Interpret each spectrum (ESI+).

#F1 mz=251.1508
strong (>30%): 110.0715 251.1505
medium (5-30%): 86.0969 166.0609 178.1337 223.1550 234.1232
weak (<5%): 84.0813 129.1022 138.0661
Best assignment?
Composition C12H19N4O2+; not identified further. Likely class: Carboxylic acids and derivatives. Eluted at 0.6 min.
Annotated peaks: m/z 251.1505 C12H19N4O2+ precursor | m/z 234.1232 C12H16N3O2+ (NH3 lost) | m/z 223.1550 C11H19N4O+ (CO lost) | m/z 178.1337 C10H16N3+ (C2H3NO2 lost) | m/z 166.0609 C7H8N3O2+ (C5H11N lost) | m/z 138.0661 C6H8N3O+ | m/z 129.1022 C6H13N2O+ | m/z 110.0715 C5H8N3+ | m/z 86.0969 C5H12N+ | m/z 84.0813 C5H10N+

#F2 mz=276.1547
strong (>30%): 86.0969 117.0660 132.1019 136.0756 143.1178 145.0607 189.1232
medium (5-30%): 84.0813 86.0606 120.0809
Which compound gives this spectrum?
Likely formula C11H21N3O5 ([M+H]+, ion C11H22N3O5+). Likely class: Carboxylic acids and derivatives. Eluted at 0.8 min.
Possible structures for C11H21N3O5 [M+H]+ (probability): Ser-Gly-Leu, CC(C)CC(NC(=O)CNC(=O)C(N)CO)C(=O)O 45% | Ser-Gly-Ile, CCC(C)C(NC(=O)CNC(=O)C(N)CO)C(=O)O 5% | other 50%
Annotated peaks: m/z 189.1232 C8H17N2O3+ (C3H5NO2 lost) | m/z 145.0607 C5H9N2O3+ | m/z 143.1178 C7H15N2O+ | m/z 136.0756 C8H10NO+ | m/z 132.1019 C6H14NO2+ | m/z 120.0809 C8H10N+ | m/z 117.0660 C4H9N2O2+ | m/z 86.0969 C5H12N+ | m/z 86.0606 C4H8NO+ | m/z 84.0813 C5H10N+

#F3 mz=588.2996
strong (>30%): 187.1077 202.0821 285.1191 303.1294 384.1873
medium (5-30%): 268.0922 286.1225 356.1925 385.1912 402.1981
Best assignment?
Likely formula C24H41N7O10 ([M+H]+, ion C24H42N7O10+). Likely class: Carboxylic acids and derivatives. Eluted at 0.6 min.
Annotated peaks: m/z 402.1981 C16H28N5O7+ | m/z 285.1191 C11H17N4O5+ | m/z 268.0922 C11H14N3O5+ | m/z 202.0821 C7H12N3O4+ | m/z 187.1077 C8H15N2O3+

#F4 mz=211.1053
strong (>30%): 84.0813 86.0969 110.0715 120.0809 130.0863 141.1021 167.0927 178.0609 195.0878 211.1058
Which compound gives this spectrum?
Likely formula C8H16N2O3 ([M+Na]+, ion C8H16N2NaO3+). Likely class: Carboxylic acids and derivatives. This ion alone may not settle the call. Eluted at 0.6 min.
Annotated peaks: m/z 211.1058 C8H16N2NaO3+ precursor | m/z 141.1021 C7H13N2O+ (CH3NaO2 lost) | m/z 130.0863 C6H12NO2+ (C2H4NNaO lost) | m/z 120.0809 C8H10N+ (H6NNaO3 lost) | m/z 86.0969 C5H12N+ | m/z 84.0813 C5H10N+

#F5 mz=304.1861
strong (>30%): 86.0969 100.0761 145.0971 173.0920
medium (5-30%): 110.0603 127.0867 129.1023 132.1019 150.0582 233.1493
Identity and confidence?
Likely formula C13H25N3O5 ([M+H]+, ion C13H26N3O5+). Eluted at 1.0 min.
Possible structures for C13H25N3O5 [M+H]+ (probability): Thr-Ala-Ile, CCC(C)C(NC(=O)C(C)NC(=O)C(N)C(C)O)C(=O)O 8% | Thr-Ala-Leu, CC(C)CC(NC(=O)C(C)NC(=O)C(N)C(C)O)C(=O)O 5% | Ala-Thr-Ile, CCC(C)C(NC(=O)C(NC(=O)C(C)N)C(C)O)C(=O)O 3% | other 84%
Annotated peaks: m/z 233.1493 C10H21N2O4+ (C3H5NO lost) | m/z 173.0920 C7H13N2O3+ | m/z 145.0971 C6H13N2O2+ | m/z 132.1019 C6H14NO2+ | m/z 129.1023 C6H13N2O+ | m/z 127.0867 C6H11N2O+ | m/z 110.0603 C6H8NO+ | m/z 100.0761 C5H10NO+ | m/z 86.0969 C5H12N+

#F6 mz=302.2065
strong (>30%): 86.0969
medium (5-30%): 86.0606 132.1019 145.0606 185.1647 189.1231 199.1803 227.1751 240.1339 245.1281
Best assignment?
Likely formula C14H27N3O4 ([M+H]+, ion C14H28N3O4+). Eluted at 0.9 min.
Annotated peaks: m/z 240.1339 C11H18N3O3+ (C3H10O lost) | m/z 227.1751 C12H23N2O2+ (C2H5NO2 lost) | m/z 199.1803 C11H23N2O+ | m/z 189.1231 C8H17N2O3+ | m/z 185.1647 C10H21N2O+ | m/z 145.0606 C5H9N2O3+ | m/z 132.1019 C6H14NO2+ | m/z 86.0969 C5H12N+ | m/z 86.0606 C4H8NO+

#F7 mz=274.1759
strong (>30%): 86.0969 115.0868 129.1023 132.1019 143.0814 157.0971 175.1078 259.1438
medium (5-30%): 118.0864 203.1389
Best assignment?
Likely formula C12H23N3O4 ([M+H]+, ion C12H24N3O4+). Eluted at 1.0 min.
Possible structures for C12H23N3O4 [M+H]+ (probability): Ala-Ala-Leu, CC(C)CC(NC(=O)C(C)NC(=O)C(C)N)C(=O)O 19% | Ala-Ala-Ile, CCC(C)C(NC(=O)C(C)NC(=O)C(C)N)C(=O)O 14% | other 67%
Annotated peaks: m/z 203.1389 C9H19N2O3+ (C3H5NO lost) | m/z 175.1078 C7H15N2O3+ (C5H9NO lost) | m/z 157.0971 C7H13N2O2+ | m/z 143.0814 C6H11N2O2+ | m/z 132.1019 C6H14NO2+ | m/z 129.1023 C6H13N2O+ | m/z 118.0864 C5H12NO2+ | m/z 115.0868 C5H11N2O+ | m/z 86.0969 C5H12N+

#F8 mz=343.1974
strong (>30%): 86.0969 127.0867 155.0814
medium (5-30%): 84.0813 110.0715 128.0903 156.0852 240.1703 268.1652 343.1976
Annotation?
Likely formula C15H26N4O5 ([M+H]+, ion C15H27N4O5+). Likely class: Polypeptides. Eluted at 0.8 min.
Possible structures for C15H26N4O5 [M+H]+ (probability): CC(C)CC(NC(=O)C1CCCN1C(=O)CN)C(=O)NCC(=O)O (in silico) 11% | other 89%
Annotated peaks: m/z 343.1976 C15H27N4O5+ precursor | m/z 268.1652 C13H22N3O3+ (C2H5NO2 lost) | m/z 240.1703 C12H22N3O2+ | m/z 155.0814 C7H11N2O2+ | m/z 127.0867 C6H11N2O+ | m/z 110.0715 C5H8N3+ | m/z 86.0969 C5H12N+ | m/z 84.0813 C5H10N+

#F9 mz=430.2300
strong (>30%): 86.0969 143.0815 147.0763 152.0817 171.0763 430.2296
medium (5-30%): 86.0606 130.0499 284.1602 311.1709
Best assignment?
Likely formula C18H31N5O7 ([M+H]+, ion C18H32N5O7+). Eluted at 0.6 min.
Annotated peaks: m/z 430.2296 C18H32N5O7+ precursor | m/z 311.1709 C14H23N4O4+ | m/z 284.1602 C13H22N3O4+ | m/z 171.0763 C7H11N2O3+ | m/z 152.0817 C7H10N3O+ | m/z 147.0763 C5H11N2O3+ | m/z 143.0815 C6H11N2O2+ | m/z 130.0499 C5H8NO3+ | m/z 86.0969 C5H12N+ | m/z 86.0606 C4H8NO+

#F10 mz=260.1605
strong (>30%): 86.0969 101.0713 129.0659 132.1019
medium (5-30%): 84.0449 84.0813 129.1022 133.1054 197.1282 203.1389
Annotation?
Composition C11H22N3O4+; not identified further. Likely class: Carboxylic acids and derivatives. Eluted at 0.8 min.
Annotated peaks: m/z 203.1389 C9H19N2O3+ (C2H3NO lost) | m/z 197.1282 C10H17N2O2+ (CH5NO2 lost) | m/z 132.1019 C6H14NO2+ | m/z 129.1022 C6H13N2O+ | m/z 129.0659 C5H9N2O2+ | m/z 101.0713 C4H9N2O+ | m/z 86.0969 C5H12N+ | m/z 84.0813 C5H10N+ | m/z 84.0449 C4H6NO+

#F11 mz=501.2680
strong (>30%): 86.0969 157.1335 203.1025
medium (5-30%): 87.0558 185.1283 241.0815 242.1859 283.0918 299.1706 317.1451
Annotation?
Likely formula C21H36N6O8 ([M+H]+, ion C21H37N6O8+). Likely class: Polypeptides. Eluted at 0.6 min.
Annotated peaks: m/z 317.1451 C12H21N4O6+ | m/z 283.0918 C12H15N2O6+ | m/z 242.1859 C12H24N3O2+ | m/z 241.0815 C10H13N2O5+ | m/z 203.1025 C8H15N2O4+ | m/z 185.1283 C9H17N2O2+ | m/z 157.1335 C8H17N2O+ | m/z 87.0558 C3H7N2O+ | m/z 86.0969 C5H12N+

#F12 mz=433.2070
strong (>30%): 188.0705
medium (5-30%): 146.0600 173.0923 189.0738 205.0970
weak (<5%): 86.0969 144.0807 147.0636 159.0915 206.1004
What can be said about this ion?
Likely formula C21H28N4O6 ([M+H]+, ion C21H29N4O6+). Eluted at 1.0 min.
Annotated peaks: m/z 205.0970 C11H13N2O2+ | m/z 188.0705 C11H10NO2+ | m/z 173.0923 C7H13N2O3+ | m/z 146.0600 C9H8NO+

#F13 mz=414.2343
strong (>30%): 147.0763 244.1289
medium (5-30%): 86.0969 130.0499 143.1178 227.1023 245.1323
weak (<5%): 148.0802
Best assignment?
Likely formula C18H31N5O6 ([M+H]+, ion C18H32N5O6+). Likely class: Polypeptides. Eluted at 1.0 min.
Possible structures for C18H31N5O6 [M+H]+ (probability): CCC(C)C(NC(=O)CN)C(=O)N1CCCC1C(=O)NC(CCC(N)=O)C(=O)O (in silico) 11% | CC(C)CC(NC(=O)CN)C(=O)N1CCCC1C(=O)NC(CCC(N)=O)C(=O)O (in silico) 5% | other 84%
Annotated peaks: m/z 244.1289 C10H18N3O4+ | m/z 227.1023 C10H15N2O4+ | m/z 147.0763 C5H11N2O3+ | m/z 143.1178 C7H15N2O+ | m/z 130.0499 C5H8NO3+ | m/z 86.0969 C5H12N+

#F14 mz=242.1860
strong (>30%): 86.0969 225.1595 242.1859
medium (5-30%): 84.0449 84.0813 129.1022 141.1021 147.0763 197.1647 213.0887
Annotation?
Likely formula C12H23N3O2 ([M+H]+, ion C12H24N3O2+). Eluted at 0.8 min.
Possible structures for C12H23N3O2 [M+H]+ (probability): 3-(4-aminobutyl)-6-(2-methylpropyl)piperazine-2,5-dione, CC(C)CC1NC(=O)C(CCCCN)NC1=O 40% | 3-(4-aminobutyl)-6-[(2S)-butan-2-yl]piperazine-2,5-dione, CCC(C)C1NC(=O)C(CCCCN)NC1=O (in silico) 10% | other 50%
Annotated peaks: m/z 242.1859 C12H24N3O2+ precursor | m/z 225.1595 C12H21N2O2+ (NH3 lost) | m/z 197.1647 C11H21N2O+ (CH3NO lost) | m/z 141.1021 C7H13N2O+ | m/z 129.1022 C6H13N2O+ | m/z 86.0969 C5H12N+ | m/z 84.0813 C5H10N+ | m/z 84.0449 C4H6NO+

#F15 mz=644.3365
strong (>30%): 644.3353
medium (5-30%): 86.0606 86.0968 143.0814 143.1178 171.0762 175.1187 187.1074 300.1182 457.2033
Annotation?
Likely formula C26H45N9O10 ([M+H]+, ion C26H46N9O10+). Eluted at 0.6 min.
Possible structures for C26H45N9O10 [M+H]+ (probability): CC(C)CC(NC(=O)CN)C(=O)N1CC(O)CC1C(=O)NCC(=O)NC(CCC(=O)O)C(=O)NC(CCCN=C(N)N)C(=O)O 11% | CCC(C)C(NC(=O)CN)C(=O)N1CC(O)CC1C(=O)NCC(=O)NC(CCC(=O)O)C(=O)NC(CCCNC(=N)N)C(=O)O (in silico) 3% | other 86%
Annotated peaks: m/z 644.3353 C26H46N9O10+ precursor | m/z 457.2033 C18H29N6O8+ | m/z 300.1182 C12H18N3O6+ | m/z 187.1074 C8H15N2O3+ | m/z 175.1187 C6H15N4O2+ | m/z 171.0762 C7H11N2O3+ | m/z 143.1178 C7H15N2O+ | m/z 143.0814 C6H11N2O2+ | m/z 86.0968 C5H12N+ | m/z 86.0606 C4H8NO+

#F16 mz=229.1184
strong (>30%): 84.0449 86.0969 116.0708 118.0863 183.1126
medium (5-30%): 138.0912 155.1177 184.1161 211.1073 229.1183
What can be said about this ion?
Tentative: Pyroglutamylvaline (C10H16N2O4, [M+H]+), CC(C)C(NC(=O)C1CCC(=O)N1)C(=O)O, or a close isomer. Belongs to Carboxylic acids and derivatives. Eluted at 0.9 min.
Annotated peaks: m/z 229.1183 C10H17N2O4+ precursor | m/z 211.1073 C10H15N2O3+ (H2O lost) | m/z 183.1126 C9H15N2O2+ (CH2O2 lost) | m/z 155.1177 C8H15N2O+ (C2H2O3 lost) | m/z 138.0912 C8H12NO+ (C2H5NO3 lost) | m/z 118.0863 C5H12NO2+ | m/z 116.0708 C5H10NO2+ | m/z 86.0969 C5H12N+ | m/z 84.0449 C4H6NO+

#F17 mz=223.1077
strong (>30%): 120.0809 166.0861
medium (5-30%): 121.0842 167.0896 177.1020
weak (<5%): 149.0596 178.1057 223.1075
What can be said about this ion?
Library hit: Glycyl-L-phenylalanine; C11H14N2O3; [M+H]+; NCC(=O)NC(Cc1ccccc1)C(=O)O. Compound class: Organic acids and derivatives > Carboxylic acids and derivatives. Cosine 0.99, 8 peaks. Eluted at 0.9 min.
Annotated peaks: m/z 223.1075 C11H15N2O3+ precursor | m/z 177.1020 C10H13N2O+ (CH2O2 lost) | m/z 166.0861 C9H12NO2+ from *NC(Cc1ccccc1)C(=O)O | m/z 149.0596 C9H9O2+ from *C(Cc1ccccc1)C(=O)O | m/z 120.0809 C8H10N+ phenylalanine immonium

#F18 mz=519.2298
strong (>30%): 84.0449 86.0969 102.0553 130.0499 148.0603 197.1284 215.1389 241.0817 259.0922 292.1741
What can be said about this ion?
Likely formula C21H34N4O11 ([M+H]+, ion C21H35N4O11+). Likely class: Polypeptides. Eluted at 0.8 min.
Possible structures for C21H34N4O11 [M+H]+ (probability): CC(C)CC(NC(=O)C(N)CCC(=O)O)C(=O)NC(CCC(=O)O)C(=O)NC(CCC(=O)O)C(=O)O (in silico) 15% | other 85%
Annotated peaks: m/z 259.0922 C10H15N2O6+ | m/z 241.0817 C10H13N2O5+ | m/z 215.1389 C10H19N2O3+ | m/z 197.1284 C10H17N2O2+ | m/z 148.0603 C5H10NO4+ | m/z 130.0499 C5H8NO3+ | m/z 102.0553 C4H8NO2+ | m/z 86.0969 C5H12N+ | m/z 84.0449 C4H6NO+

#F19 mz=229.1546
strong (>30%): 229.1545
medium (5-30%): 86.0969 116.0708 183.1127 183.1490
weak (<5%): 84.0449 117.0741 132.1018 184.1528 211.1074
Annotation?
Composition C11H21N2O3+; not identified further. Likely class: Carboxylic acids and derivatives. May be an in-source fragment. Eluted at 0.8 min.
Annotated peaks: m/z 229.1545 C11H21N2O3+ precursor | m/z 183.1490 C10H19N2O+ (CH2O2 lost) | m/z 183.1127 C9H15N2O2+ (C2H6O lost) | m/z 132.1018 C6H14NO2+ (C5H7NO lost) | m/z 116.0708 C5H10NO2+ | m/z 86.0969 C5H12N+ | m/z 84.0449 C4H6NO+

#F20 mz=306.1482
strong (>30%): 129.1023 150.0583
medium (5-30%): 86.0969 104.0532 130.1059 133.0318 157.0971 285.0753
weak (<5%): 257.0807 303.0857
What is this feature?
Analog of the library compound (CSCCC(NC(=O)C(N)C(C)C)C(=O)O); mass difference +57.0215, +C2H3NO. (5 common, 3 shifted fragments) That gives C12H23N3O4S ([M+H]+). The scaffold is a hypothesis. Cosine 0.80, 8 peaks. Eluted at 1.0 min.
Annotated peaks: m/z 150.0583 C5H12NO2S+ | m/z 133.0318 C5H9O2S+ | m/z 129.1023 C6H13N2O+ | m/z 104.0532 C4H10NS+ | m/z 86.0969 C5H12N+

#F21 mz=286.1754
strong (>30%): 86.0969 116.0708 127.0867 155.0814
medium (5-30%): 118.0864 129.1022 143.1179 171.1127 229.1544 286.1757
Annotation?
Likely formula C13H23N3O4 ([M+H]+, ion C13H24N3O4+). Likely class: Polypeptides. Eluted at 1.0 min.
Possible structures for C13H23N3O4 [M+H]+ (probability): Gly-Pro-Ile, CCC(C)C(NC(=O)C1CCCN1C(=O)CN)C(=O)O 20% | Gly-Pro-Leu, CC(C)CC(NC(=O)C1CCCN1C(=O)CN)C(=O)O 17% | other 63%
Annotated peaks: m/z 286.1757 C13H24N3O4+ precursor | m/z 229.1544 C11H21N2O3+ (C2H3NO lost) | m/z 171.1127 C8H15N2O2+ | m/z 155.0814 C7H11N2O2+ | m/z 143.1179 C7H15N2O+ | m/z 129.1022 C6H13N2O+ | m/z 127.0867 C6H11N2O+ | m/z 118.0864 C5H12NO2+ | m/z 116.0708 C5H10NO2+ | m/z 86.0969 C5H12N+

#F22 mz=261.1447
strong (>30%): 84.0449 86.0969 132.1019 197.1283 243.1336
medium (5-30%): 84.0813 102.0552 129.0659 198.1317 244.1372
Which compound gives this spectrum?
Likely formula C11H20N2O5 ([M+H]+, ion C11H21N2O5+). Likely class: Carboxylic acids and derivatives. Eluted at 0.7 min.
Possible structures for C11H20N2O5 [M+H]+ (probability): glutamylisoleucine, CCC(C)C(NC(=O)C(N)CCC(=O)O)C(=O)O 43% | Glu-Leu, CC(C)CC(NC(=O)C(N)CCC(=O)O)C(=O)O 3% | gamma-Glu-Ile, CCC(C)C(NC(=O)CCC(N)C(=O)O)C(=O)O 3% | other 51%
Annotated peaks: m/z 243.1336 C11H19N2O4+ (H2O lost) | m/z 197.1283 C10H17N2O2+ (CH2O2 + H2O lost) | m/z 132.1019 C6H14NO2+ | m/z 129.0659 C5H9N2O2+ | m/z 102.0552 C4H8NO2+ | m/z 86.0969 C5H12N+ | m/z 84.0813 C5H10N+ | m/z 84.0449 C4H6NO+

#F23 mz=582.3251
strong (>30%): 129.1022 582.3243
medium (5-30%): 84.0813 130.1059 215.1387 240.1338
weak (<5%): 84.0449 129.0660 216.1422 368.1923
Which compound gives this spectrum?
Likely formula C26H43N7O8 ([M+H]+, ion C26H44N7O8+). Likely class: Polypeptides. Eluted at 0.7 min.
Annotated peaks: m/z 582.3243 C26H44N7O8+ precursor | m/z 240.1338 C11H18N3O3+ | m/z 215.1387 C10H19N2O3+ | m/z 129.1022 C6H13N2O+ | m/z 84.0813 C5H10N+

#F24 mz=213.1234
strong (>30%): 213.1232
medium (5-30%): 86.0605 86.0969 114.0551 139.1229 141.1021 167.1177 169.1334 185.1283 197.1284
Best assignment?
Likely formula C10H16N2O3 ([M+H]+, ion C10H17N2O3+). Likely class: Carboxylic acids and derivatives. Eluted at 0.7 min.
Annotated peaks: m/z 213.1232 C10H17N2O3+ precursor | m/z 185.1283 C9H17N2O2+ (CO lost) | m/z 169.1334 C9H17N2O+ (CO2 lost) | m/z 167.1177 C9H15N2O+ (CH2O2 lost) | m/z 141.1021 C7H13N2O+ (C3H4O2 lost) | m/z 139.1229 C8H15N2+ (C2H2O3 lost) | m/z 114.0551 C5H8NO2+ (C5H9NO lost) | m/z 86.0969 C5H12N+ | m/z 86.0605 C4H8NO+

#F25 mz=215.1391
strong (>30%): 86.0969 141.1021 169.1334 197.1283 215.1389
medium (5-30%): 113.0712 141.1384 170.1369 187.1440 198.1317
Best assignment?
Composition C10H19N2O3+; not identified further. Eluted at 0.7 min.
Annotated peaks: m/z 215.1389 C10H19N2O3+ precursor | m/z 197.1283 C10H17N2O2+ (H2O lost) | m/z 187.1440 C9H19N2O2+ (CO lost) | m/z 169.1334 C9H17N2O+ (CH2O2 lost) | m/z 141.1384 C8H17N2+ (C2H2O3 lost) | m/z 141.1021 C7H13N2O+ (C3H6O2 lost) | m/z 113.0712 C5H9N2O+ | m/z 86.0969 C5H12N+

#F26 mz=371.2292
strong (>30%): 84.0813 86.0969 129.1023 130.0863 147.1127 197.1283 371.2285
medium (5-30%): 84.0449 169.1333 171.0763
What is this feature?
Composition C17H31N4O5+; not identified further. Likely class: Polypeptides. Eluted at 0.8 min.
Possible structures (probability): Pyroglutamylisoleucyllysine, CCC(C)C(NC(=O)C1CCC(=O)N1)C(=O)NC(CCCCN)C(=O)O as [M+H]+ 21% | PyroGlu-Leu-Lys, CC(C)CC(NC(=O)C1CCC(=O)N1)C(=O)NC(CCCCN)C(=O)O as [M+H]+ 7% | glutamylisoleucyllysine, CCC(C)C(NC(=O)C(N)CCC(=O)O)C(=O)NC(CCCCN)C(=O)O as [M+H-H2O]+ 4% | glutamylleucyllysine, CC(C)CC(NC(=O)C(N)CCC(=O)O)C(=O)NC(CCCCN)C(=O)O as [M+H-H2O]+ 4% | other 64%
Annotated peaks: m/z 371.2285 C17H31N4O5+ precursor | m/z 197.1283 C10H17N2O2+ | m/z 171.0763 C7H11N2O3+ | m/z 169.1333 C9H17N2O+ | m/z 147.1127 C6H15N2O2+ | m/z 130.0863 C6H12NO2+ | m/z 129.1023 C6H13N2O+ | m/z 86.0969 C5H12N+ | m/z 84.0813 C5H10N+ | m/z 84.0449 C4H6NO+

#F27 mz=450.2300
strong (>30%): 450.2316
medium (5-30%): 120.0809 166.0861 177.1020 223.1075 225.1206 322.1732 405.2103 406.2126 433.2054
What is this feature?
Likely formula C19H33N5O6 ([M+Na]+, ion C19H33N5NaO6+). Likely class: Polypeptides. Eluted at 1.0 min.
Annotated peaks: m/z 450.2316 C19H33N5NaO6+ precursor | m/z 433.2054 C19H30N4NaO6+ (NH3 lost) | m/z 405.2103 C18H30N4NaO5+ (CH3NO lost) | m/z 225.1206 C9H18N2NaO3+ | m/z 223.1075 C11H15N2O3+ | m/z 177.1020 C10H13N2O+ | m/z 166.0861 C9H12NO2+ | m/z 120.0809 C8H10N+

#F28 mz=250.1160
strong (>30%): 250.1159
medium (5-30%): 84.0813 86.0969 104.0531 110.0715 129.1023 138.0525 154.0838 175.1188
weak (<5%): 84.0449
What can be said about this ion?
Composition C10H17N3NaO3+; not identified further. Likely class: Carboxylic acids and derivatives. This ion alone may not settle the call. Eluted at 0.7 min.
Annotated peaks: m/z 250.1159 C10H17N3NaO3+ precursor | m/z 154.0838 C6H13NNaO2+ (C4H4N2O lost) | m/z 138.0525 C5H9NNaO2+ | m/z 129.1023 C6H13N2O+ | m/z 110.0715 C5H8N3+ | m/z 86.0969 C5H12N+ | m/z 84.0813 C5H10N+ | m/z 84.0449 C4H6NO+

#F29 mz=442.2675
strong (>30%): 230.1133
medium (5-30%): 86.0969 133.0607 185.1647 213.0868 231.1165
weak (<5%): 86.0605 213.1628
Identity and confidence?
Likely formula C20H35N5O6 ([M+H]+, ion C20H36N5O6+). Eluted at 0.7 min.
Possible structures for C20H35N5O6 [M+H]+ (probability): CCC(C)C(N)C(=O)NC(C(=O)N1CCCC1C(=O)NC(CC(N)=O)C(=O)O)C(C)C (in silico) 10% | CC(C)CC(N)C(=O)NC(C(=O)N1CCCC1C(=O)NC(CC(N)=O)C(=O)O)C(C)C (in silico) 7% | other 83%
Annotated peaks: m/z 230.1133 C9H16N3O4+ | m/z 213.0868 C9H13N2O4+ | m/z 185.1647 C10H21N2O+ | m/z 133.0607 C4H9N2O3+ | m/z 86.0969 C5H12N+

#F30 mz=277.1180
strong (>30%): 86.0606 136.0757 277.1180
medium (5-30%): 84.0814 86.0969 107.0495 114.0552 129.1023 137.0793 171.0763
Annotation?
Composition C14H17N2O4+; not identified further. Likely class: Carboxylic acids and derivatives. Eluted at 0.9 min.
Annotated peaks: m/z 277.1180 C14H17N2O4+ precursor | m/z 171.0763 C7H11N2O3+ | m/z 136.0757 C8H10NO+ | m/z 129.1023 C6H13N2O+ | m/z 114.0552 C5H8NO2+ | m/z 107.0495 C7H7O+ | m/z 86.0969 C5H12N+ | m/z 86.0606 C4H8NO+ | m/z 84.0814 C5H10N+

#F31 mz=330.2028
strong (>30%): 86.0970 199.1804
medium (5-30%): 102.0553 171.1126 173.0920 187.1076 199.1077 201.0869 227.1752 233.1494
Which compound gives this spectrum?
Likely formula C15H27N3O5 ([M+H]+, ion C15H28N3O5+). Likely class: Carboxylic acids and derivatives. Eluted at 1.0 min.
Annotated peaks: m/z 233.1494 C10H21N2O4+ (C5H7NO lost) | m/z 227.1752 C12H23N2O2+ | m/z 201.0869 C8H13N2O4+ | m/z 199.1804 C11H23N2O+ | m/z 199.1077 C9H15N2O3+ | m/z 187.1076 C8H15N2O3+ | m/z 173.0920 C7H13N2O3+ | m/z 171.1126 C8H15N2O2+ | m/z 102.0553 C4H8NO2+ | m/z 86.0970 C5H12N+

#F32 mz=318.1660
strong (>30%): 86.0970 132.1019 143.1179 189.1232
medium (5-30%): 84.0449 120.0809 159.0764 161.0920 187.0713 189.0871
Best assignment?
Likely formula C13H23N3O6 ([M+H]+, ion C13H24N3O6+). Eluted at 1.0 min.
Annotated peaks: m/z 189.1232 C8H17N2O3+ | m/z 189.0871 C7H13N2O4+ | m/z 187.0713 C7H11N2O4+ | m/z 161.0920 C6H13N2O3+ | m/z 159.0764 C6H11N2O3+ | m/z 143.1179 C7H15N2O+ | m/z 132.1019 C6H14NO2+ | m/z 120.0809 C8H10N+ | m/z 86.0970 C5H12N+ | m/z 84.0449 C4H6NO+

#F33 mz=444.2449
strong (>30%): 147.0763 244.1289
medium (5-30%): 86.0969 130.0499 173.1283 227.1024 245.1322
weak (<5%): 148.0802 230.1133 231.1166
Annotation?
Likely formula C19H33N5O7 ([M+H]+, ion C19H34N5O7+). Eluted at 0.8 min.
Possible structures for C19H33N5O7 [M+H]+ (probability): CCC(C)C(NC(=O)C(N)CO)C(=O)N1CCCC1C(=O)NC(CCC(N)=O)C(=O)O (in silico) 13% | CC(C)CC(NC(=O)C(N)CO)C(=O)N1CCCC1C(=O)NC(CCC(N)=O)C(=O)O (in silico) 6% | other 81%
Annotated peaks: m/z 244.1289 C10H18N3O4+ | m/z 230.1133 C9H16N3O4+ | m/z 227.1024 C10H15N2O4+ | m/z 173.1283 C8H17N2O2+ | m/z 147.0763 C5H11N2O3+ | m/z 130.0499 C5H8NO3+ | m/z 86.0969 C5H12N+

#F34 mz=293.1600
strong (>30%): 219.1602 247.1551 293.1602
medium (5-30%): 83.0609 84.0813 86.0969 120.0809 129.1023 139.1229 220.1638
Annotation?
Composition C14H21N4O3+; not identified further. Likely class: Carboxylic acids and derivatives. Eluted at 0.9 min.
Possible structures for C14H20N4O3 [M+H]+ (probability): CC(C)CC1NC=CN(C(Cc2cnc[nH]2)C(=O)O)C1=O (in silico) 10% | other 90%
Annotated peaks: m/z 293.1602 C14H21N4O3+ precursor | m/z 247.1551 C13H19N4O+ (CH2O2 lost) | m/z 219.1602 C12H19N4+ (C2H2O3 lost) | m/z 139.1229 C8H15N2+ | m/z 129.1023 C6H13N2O+ | m/z 120.0809 C8H10N+ | m/z 86.0969 C5H12N+ | m/z 84.0813 C5H10N+ | m/z 83.0609 C4H7N2+

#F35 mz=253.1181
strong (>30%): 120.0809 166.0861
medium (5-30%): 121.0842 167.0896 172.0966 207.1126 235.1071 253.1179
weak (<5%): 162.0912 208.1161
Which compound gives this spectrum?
Tentative: Ser-phe (C12H16N2O4, [M+H]+), NC(CO)C(=O)NC(Cc1ccccc1)C(=O)O, or a close isomer. Belongs to Organic acids and derivatives > Carboxylic acids and derivatives. Eluted at 0.8 min.
Annotated peaks: m/z 253.1179 C12H17N2O4+ precursor | m/z 235.1071 C12H15N2O3+ (H2O lost) | m/z 207.1126 C11H15N2O2+ (CH2O2 lost) | m/z 166.0861 C9H12NO2+ (C3H5NO2 lost) | m/z 162.0912 C10H12NO+ (C2H5NO3 lost) | m/z 120.0809 C8H10N+

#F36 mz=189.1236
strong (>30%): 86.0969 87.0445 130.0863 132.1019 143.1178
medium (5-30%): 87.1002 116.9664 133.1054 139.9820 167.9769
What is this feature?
Composition C8H17N2O3+; not identified further. Eluted at 0.7 min.
Annotated peaks: m/z 143.1178 C7H15N2O+ (CH2O2 lost) | m/z 132.1019 C6H14NO2+ (C2H3NO lost) | m/z 130.0863 C6H12NO2+ (C2H5NO lost) | m/z 87.0445 C4H7O2+ | m/z 86.0969 C5H12N+

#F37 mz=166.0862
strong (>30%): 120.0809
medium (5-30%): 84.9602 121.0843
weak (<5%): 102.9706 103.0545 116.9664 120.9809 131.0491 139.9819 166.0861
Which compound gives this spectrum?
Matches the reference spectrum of Phenylalanine. Formula C9H11NO2, ion [M+H]+, structure NC(Cc1ccccc1)C(=O)O. Class: Carboxylic acids and derivatives. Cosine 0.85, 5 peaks. Eluted at 1.0 min.
Annotated peaks: m/z 166.0861 C9H12NO2+ precursor | m/z 131.0491 C9H7O+ (H2O + NH3 lost) | m/z 120.0809 C8H10N+ (CH2O2 lost) | m/z 103.0545 C8H7+ (CH5NO2 lost)

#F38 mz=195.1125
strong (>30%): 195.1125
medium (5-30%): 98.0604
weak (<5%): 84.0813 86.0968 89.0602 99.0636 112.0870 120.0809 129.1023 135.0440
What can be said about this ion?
Composition C10H15N2O2+; not identified further. Eluted at 0.8 min.
Annotated peaks: m/z 195.1125 C10H15N2O2+ precursor | m/z 135.0440 C8H7O2+ (C2H8N2 lost) | m/z 129.1023 C6H13N2O+ (C4H2O lost) | m/z 120.0809 C8H10N+ (C2H5NO2 lost) | m/z 98.0604 C5H8NO+ (C5H7NO lost) | m/z 86.0968 C5H12N+ | m/z 84.0813 C5H10N+

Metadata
Mass spectrometer: Q-Exactive
Preparation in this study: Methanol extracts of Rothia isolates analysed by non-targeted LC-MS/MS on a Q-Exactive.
Run type: medium control
Extract: methanol
Project: Rothia Isolates
